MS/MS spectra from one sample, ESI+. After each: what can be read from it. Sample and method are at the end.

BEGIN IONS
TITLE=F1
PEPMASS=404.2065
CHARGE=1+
105.0700 100 C8H9+
121.0648 38 C8H9O+
69.0339 12 C4H5O+
147.0653 7 C6H11O4+
93.0701 6 C7H9+
129.0544 5 C6H9O3+
END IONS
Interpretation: C22H30NO6+; most likely C22H26O6 as [M+NH4]+. No structure assigned. RT = 5.0 min.
Chance of each structure for C22H26O6 [M+NH4]+: Cc1ccc(C2OC3COC(c4ccc(C)cc4)OC3C(C(O)CO)O2)cc1: 47%; Cc1ccc(C2OCC(C(O)C(O)C3COC(c4ccc(C)cc4)O3)O2)cc1: 9%; Cc1ccccc1C1OC2COC(c3ccccc3C)OC2C(C(O)CO)O1: 4%; Cc1ccc(C2OCC(C3OC(c4ccc(C)cc4)OC3C(O)CO)O2)cc1: 3%; none of these: 37%

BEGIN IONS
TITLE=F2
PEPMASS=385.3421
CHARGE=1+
367.3322 100 C22H43N2O2+ (loss of H2O)
350.3052 81 C22H40NO2+ (loss of H2O + NH3)
72.0811 50 C4H10N+
385.3433 26 precursor
351.3095 12
368.3378 12
95.0857 5 C7H11+
81.0702 5 C6H9+
232.9285 4
109.1012 4 C8H13+
166.9105 4
168.0668 4
277.1569 4
121.1011 3
266.2722 3
192.9413 3
END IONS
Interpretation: C22H45N2O3+; most likely C22H44N2O3 as [M+H]+. No structure assigned. RT = 4.9 min

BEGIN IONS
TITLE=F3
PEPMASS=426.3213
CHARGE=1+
355.2634 100 C24H35O2+ (loss of H9NO3)
373.2738 42 C24H37O3+ (loss of 2 H2O + NH3)
356.2664 13
337.2512 7 C24H33O+ (loss of H11NO4)
159.1169 6 C12H15+
213.1639 6 C16H21+
374.2777 6
319.2423 5
147.1169 5 C11H15+
145.1008 5 C11H13+
245.1534 5
199.1483 4 C15H19+
161.1328 4 C12H17+
247.1692 4
107.0856 4 C8H11+
133.1013 4 C10H13+
261.1853 3
372.2616 3
95.0856 3 C7H11+
227.1803 3 C17H23+
119.0857 3 C9H11+
END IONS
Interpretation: Level 2: cholic acid | C24H40O5 | [M+NH4]+ | CC(CCC(=O)O)C1CCC2C3C(O)CC4CC(O)CCC4(C)C3CC(O)C12C. RT = 4.9 min

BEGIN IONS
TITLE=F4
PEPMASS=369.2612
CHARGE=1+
369.2615 100 precursor
105.0699 19 C8H9+
90.9765 1
74.0716 1
341.0526 1
106.0733 1
133.0702 1
END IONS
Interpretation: C19H38NaO5+; most likely C19H38O5 as [M+Na]+. No structure assigned. Another ion of the same compound would help confirm this. RT = 5.0 min

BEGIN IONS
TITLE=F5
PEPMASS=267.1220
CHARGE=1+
121.0649 100 C8H9O+
69.0338 56 C4H5O+
93.0699 32 C7H9+
83.0493 18 C5H7O+
129.0546 14 C6H9O3+
85.0285 14 C4H5O2+
57.0340 13 C3H5O+
61.0288 12 C2H5O2+
105.0699 11 C8H9+
111.0441 11 C6H7O2+
147.0654 10 C6H11O4+
91.0391 9 C3H7O3+
99.0440 5 C5H7O2+
122.0686 3
END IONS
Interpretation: The ion is C14H19O5+. RT = 5.0 min.
Chance of each structure for C14H20O6 [M+H-H2O]+: Cc1ccc(C2OC(CO)C(O)C(C(O)CO)O2)cc1: 6%; Cc1ccc(C2OCC(O)C(C(O)C(O)CO)O2)cc1: 6%; none of these: 88%
